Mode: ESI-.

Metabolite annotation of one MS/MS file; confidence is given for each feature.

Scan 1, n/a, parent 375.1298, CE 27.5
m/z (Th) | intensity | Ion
375.1295 | 1000 | C16H23O10- precursor
177.0405 | 743 | C6H9O6-
153.0923 | 421 | C9H13O2-
75.0088 | 261 | C2H3O3-
129.0195 | 176 | C5H5O4-
85.0295 | 153 | C4H5O2-
71.0138 | 150 | C3H3O2-
59.0137 | 147 | C2H3O2-
357.1191 | 118 | C16H21O9- (H2O lost)
197.0821 | 109 | C10H13O4-
87.0088 | 107 | C3H3O3-
195.0513 | 96 | C6H11O7-
57.0344 | 77 | C3H5O-
99.0089 | 67 | C4H3O3-
159.0297 | 54 | C6H7O5-
97.0296 | 41 | C5H5O2-
72.9932 | 36 | C2HO3-
89.0245 | 33 | C3H5O3-
141.0197 | 29 | 
101.0246 | 26 | 
331.1398 | 24 | 
154.0954 | 22 | 
133.1026 | 21 | 
83.0139 | 19 | 
111.0091 | 19 | 
69.0346 | 18 | 
299.1038 | 17 | 
178.0435 | 16 | 
Which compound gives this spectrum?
Ion C16H23O10-, likely [M-H]- of C16H24O10; structure open.

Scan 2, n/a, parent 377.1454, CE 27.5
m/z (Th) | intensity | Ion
155.1079 | 1000 | C9H15O2-
199.0976 | 633 | C10H15O4-
377.1448 | 538 | C16H25O10- precursor
177.0405 | 143 | C6H9O6-
85.0295 | 141 | C4H5O2-
129.0195 | 95 | C5H5O4-
71.0138 | 84 | C3H3O2-
61.9883 | 83 | 
75.0087 | 77 | C2H3O3-
137.0974 | 67 | C9H13O-
99.0089 | 60 | C4H3O3-
59.0138 | 56 | C2H3O2-
156.1113 | 55 | 
57.0345 | 47 | C3H5O-
200.1008 | 38 | 
73.0296 | 37 | 
72.9931 | 36 | 
159.0300 | 33 | 
359.1339 | 27 | 
89.0245 | 20 | 
Which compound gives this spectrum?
Ion C16H25O10-, likely [M-H]- of C16H26O10; structure open.

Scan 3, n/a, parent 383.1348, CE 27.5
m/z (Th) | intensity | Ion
145.0296 | 1000 | C9H5O2-
383.1345 | 512 | C18H23O9- precursor
117.0347 | 238 | C8H5O-
163.0402 | 80 | C9H7O3-
59.0138 | 66 | C2H3O2-
119.0504 | 50 | C8H7O-
146.0331 | 50 | 
101.0244 | 36 | 
71.0138 | 34 | 
61.9883 | 27 | 
85.0295 | 26 | 
137.0242 | 22 | 
What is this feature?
Ion C18H23O9-, likely [M-H]- of C18H24O9; structure open.
Ranked candidates for C18H24O9 [M-H]-: CC(COC(=O)C=Cc1ccc(O)cc1)OC1OC(CO)C(O)C(O)C1O, p=13%; CC(COC1OC(CO)C(O)C(O)C1O)OC(=O)C=Cc1ccc(O)cc1 (in silico), p=4%; something else, p=83%

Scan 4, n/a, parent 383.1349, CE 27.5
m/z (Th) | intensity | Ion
383.1348 | 1000 | C18H23O9- precursor
137.0246 | 589 | C7H5O3-
93.0347 | 287 | C6H5O-
59.0138 | 152 | C2H3O2-
71.0139 | 139 | C3H3O2-
101.0245 | 115 | C4H5O3-
85.0296 | 68 | C4H5O2-
203.1080 | 63 | C13H15O2-
61.9884 | 59 | 
89.0245 | 58 | C3H5O3-
136.0165 | 52 | 
179.0355 | 51 | C9H7O4-
113.0247 | 47 | C5H5O3-
73.0296 | 37 | C3H5O2-
145.0296 | 37 | C9H5O2-
101.0610 | 33 | C5H9O2-
239.0561 | 28 | C11H11O6-
95.0141 | 26 | C5H3O2-
71.0502 | 23 | 
121.0297 | 20 | 
99.0089 | 19 | 
108.0217 | 19 | 
138.0283 | 19 | 
83.0139 | 18 | 
119.0351 | 17 | 
83.0503 | 16 | 
57.0344 | 15 | 
72.9931 | 15 | 
281.0670 | 15 | 
55.0188 | 12 | 
87.0089 | 12 | 
What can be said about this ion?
The ion is C18H23O9-. Class: Fatty Acyls.

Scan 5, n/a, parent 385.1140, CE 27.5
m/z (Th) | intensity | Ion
267.0717 | 1000 | C9H15O9-
385.1139 | 444 | C17H21O10- precursor
249.0614 | 382 | C9H13O8-
113.0246 | 378 | C5H5O3-
71.0138 | 329 | C3H3O2-
85.0295 | 302 | C4H5O2-
59.0138 | 277 | C2H3O2-
91.0553 | 199 | C7H7-
75.0087 | 170 | C2H3O3-
89.0245 | 139 | C3H5O3-
99.0089 | 124 | C4H3O3-
135.0454 | 105 | C8H7O2-
87.0088 | 101 | C3H3O3-
101.0245 | 74 | C4H5O3-
268.0752 | 70 | 
95.0139 | 66 | C5H3O2-
72.9931 | 51 | C2HO3-
117.0197 | 42 | C4H5O4-
117.0346 | 42 | C8H5O-
57.0345 | 36 | 
61.9884 | 36 | 
129.0196 | 31 | 
73.0294 | 30 | 
161.0464 | 27 | 
175.0246 | 27 | 
119.0354 | 26 | 
68.9980 | 23 | 
103.0035 | 23 | 
83.0139 | 21 | 
What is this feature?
Ion C17H21O10-, likely [M-H]- of C17H22O10; structure open.
Ranked candidates for C17H22O10 [M-H]-: O=C(Cc1ccccc1)OCC(O)COC1OC(C(=O)O)C(O)C(O)C1O (in silico), p=12%; O=C(Cc1ccccc1)OCC(CO)OC1OC(C(=O)O)C(O)C(O)C1O (in silico), p=3%; something else, p=85%

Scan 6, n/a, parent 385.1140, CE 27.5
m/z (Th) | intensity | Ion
267.0718 | 1000 | C9H15O9-
385.1136 | 472 | C17H21O10- precursor
113.0245 | 383 | C5H5O3-
249.0612 | 339 | C9H13O8-
85.0295 | 255 | C4H5O2-
71.0138 | 253 | C3H3O2-
91.0554 | 241 | C7H7-
59.0137 | 216 | C2H3O2-
75.0087 | 179 | C2H3O3-
135.0453 | 108 | C8H7O2-
87.0088 | 92 | C3H3O3-
99.0088 | 90 | C4H3O3-
89.0245 | 85 | C3H5O3-
95.0138 | 60 | C5H3O2-
117.0347 | 54 | C8H5O-
72.9930 | 40 | C2HO3-
268.0754 | 40 | 
57.0344 | 38 | 
117.0195 | 32 | 
250.0643 | 25 | 
115.0035 | 24 | 
103.0037 | 23 | 
175.0246 | 23 | 
231.0503 | 22 | 
Which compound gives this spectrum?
Ion C17H21O10-, likely [M-H]- of C17H22O10; structure open.
Ranked candidates for C17H22O10 [M-H]-: O=C(Cc1ccccc1)OCC(O)COC1OC(C(=O)O)C(O)C(O)C1O (in silico), p=12%; O=C(Cc1ccccc1)OCC(CO)OC1OC(C(=O)O)C(O)C(O)C1O (in silico), p=3%; something else, p=85%

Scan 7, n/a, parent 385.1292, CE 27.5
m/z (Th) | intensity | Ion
137.0246 | 1000 | C7H5O3-
165.0195 | 812 | C8H5O4-
288.0638 | 282 | C15H12O6-•
385.1293 | 229 | C21H21O7- precursor
125.0247 | 144 | C6H5O3-
122.0376 | 133 | C7H6O2-•
83.0138 | 121 | C4H3O2-
150.0325 | 102 | C8H6O3-•
164.0116 | 82 | 
109.0295 | 78 | C6H5O2-
287.0558 | 77 | C15H11O6- (C6H10O lost)
179.0352 | 75 | C9H7O4-
121.0297 | 60 | C7H5O2-
138.0319 | 48 | 
166.0242 | 47 | 
149.0246 | 43 | C8H5O3-
93.0347 | 42 | C6H5O-
201.0559 | 37 | 
69.0344 | 35 | 
269.0451 | 34 | 
151.0409 | 31 | 
124.0166 | 30 | 
154.0274 | 29 | 
161.0247 | 28 | 
289.0674 | 24 | 
259.0611 | 21 | 
159.0456 | 20 | 
270.0529 | 20 | 
What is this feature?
Ion C21H21O7-, likely [M-H]- of C21H22O7; structure open.

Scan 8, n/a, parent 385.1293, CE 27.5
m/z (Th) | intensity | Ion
137.0246 | 1000 | C7H5O3-
165.0194 | 785 | C8H5O4-
367.1186 | 749 | C21H19O6- (H2O lost)
125.0246 | 679 | C6H5O3-
385.1294 | 429 | C21H21O7- precursor
175.0766 | 423 | C11H11O2-
167.0350 | 376 | C8H7O4-
229.0867 | 358 | C14H13O3-
323.1292 | 312 | C20H19O4- (CH2O3 lost)
164.0116 | 290 | 
179.0351 | 211 | C9H7O4-
217.0870 | 202 | C13H13O3-
146.0376 | 187 | C9H6O2-•
173.0607 | 164 | C11H9O2-
203.0715 | 158 | C12H11O3-
177.0195 | 148 | C9H5O4-
247.0976 | 135 | C14H15O4-
97.0294 | 114 | C5H5O2-
201.0922 | 106 | C13H13O2-
83.0138 | 99 | C4H3O2-
281.1186 | 97 | C18H17O3-
368.1207 | 97 | 
109.0295 | 96 | C6H5O2-
57.0345 | 93 | C3H5O-
176.0484 | 93 | 
205.0866 | 93 | C12H13O3-
174.0319 | 90 | 
200.0476 | 84 | 
174.0683 | 80 | 
187.0765 | 79 | C12H11O2-
95.0503 | 78 | C6H7O-
159.0449 | 77 | C10H7O2-
81.0346 | 75 | C5H5O-
299.1292 | 74 | C18H19O4- (C3H2O3 lost)
283.0975 | 69 | C17H15O4-
151.0400 | 67 | C8H7O3-
Identity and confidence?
Ion C21H21O7-, likely [M-H]- of C21H22O7; structure open.

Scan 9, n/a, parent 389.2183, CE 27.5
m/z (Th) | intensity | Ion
71.0138 | 1000 | C3H3O2-
101.0245 | 736 | C4H5O3-
389.2182 | 687 | C19H33O8- precursor
85.0296 | 626 | C4H5O2-
161.0457 | 618 | C6H9O5-
59.0138 | 600 | C2H3O2-
113.0246 | 418 | C5H5O3-
73.0295 | 343 | C3H5O2-
83.0139 | 151 | C4H3O2-
89.0245 | 151 | C3H5O3-
99.0089 | 141 | C4H3O3-
159.0301 | 115 | C6H7O5-
95.0139 | 82 | C5H3O2-
57.0345 | 81 | C3H5O-
55.0188 | 77 | C3H3O-
143.0351 | 50 | C6H7O4-
87.0088 | 46 | C3H3O3-
119.0351 | 46 | C4H7O4-
191.0201 | 45 | C6H7O7-
129.0195 | 41 | C5H5O4-
147.1181 | 36 | 
72.9931 | 32 | 
75.0087 | 31 | 
137.0245 | 29 | 
227.1658 | 28 | 
179.0565 | 27 | 
125.0246 | 26 | 
97.0297 | 25 | 
162.0490 | 25 | 
58.0059 | 23 | 
205.0352 | 21 | 
72.0173 | 20 | 
147.0301 | 20 | 
Best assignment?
Ion C19H33O8-, likely [M-H]- of C19H34O8; structure open.

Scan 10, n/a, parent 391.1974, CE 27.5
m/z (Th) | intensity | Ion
59.0138 | 1000 | C2H3O2-
89.0245 | 76 | C3H5O3-
71.0139 | 63 | C3H3O2-
101.0245 | 54 | C4H5O3-
113.0246 | 37 | 
119.0351 | 35 | 
331.1754 | 35 | 
155.1080 | 29 | 
179.0566 | 29 | 
161.0455 | 26 | 
85.0296 | 23 | 
Best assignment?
The ion is C18H31O9-. Class: Fatty Acyls.

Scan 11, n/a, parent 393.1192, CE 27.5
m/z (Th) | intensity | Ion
231.0661 | 1000 | C13H11O4-
59.0137 | 76 | C2H3O2-
232.0692 | 76 | 
187.0764 | 63 | C12H11O2-
189.0558 | 37 | 
What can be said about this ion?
Ion C19H21O9-, likely [M-H]- of C19H22O9; structure open.

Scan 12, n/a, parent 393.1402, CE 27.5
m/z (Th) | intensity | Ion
393.1396 | 1000 | C16H25O11- precursor
177.0405 | 487 | C6H9O6-
59.0137 | 415 | C2H3O2-
73.0295 | 253 | C3H5O2-
97.0660 | 230 | C6H9O-
141.0558 | 206 | C7H9O3-
215.0925 | 200 | C10H15O5-
375.1295 | 176 | C16H23O10- (H2O lost)
71.0138 | 138 | C3H3O2-
153.0922 | 125 | C9H13O2-
85.0296 | 107 | C4H5O2-
129.0197 | 106 | C5H5O4-
75.0087 | 104 | C2H3O3-
333.1551 | 96 | 
87.0088 | 77 | C3H3O3-
175.0397 | 70 | C10H7O3-
99.0089 | 63 | C4H3O3-
171.1029 | 57 | C9H15O3-
89.0245 | 50 | C3H5O3-
57.0344 | 43 | C3H5O-
160.0166 | 42 | 
61.9883 | 40 | 
72.9931 | 38 | C2HO3-
101.0244 | 38 | C4H5O3-
97.0293 | 37 | C5H5O2-
257.1041 | 34 | C12H17O6-
355.1042 | 34 | 
69.9032 | 30 | 
197.0815 | 29 | C10H13O4-
159.0295 | 26 | C6H7O5-
319.1024 | 24 | 
69.0345 | 23 | C4H5O-
141.0191 | 21 | C6H5O4-
376.1314 | 18 | 
113.0245 | 17 | 
55.0188 | 15 | 
What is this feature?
The ion is C16H25O11-.
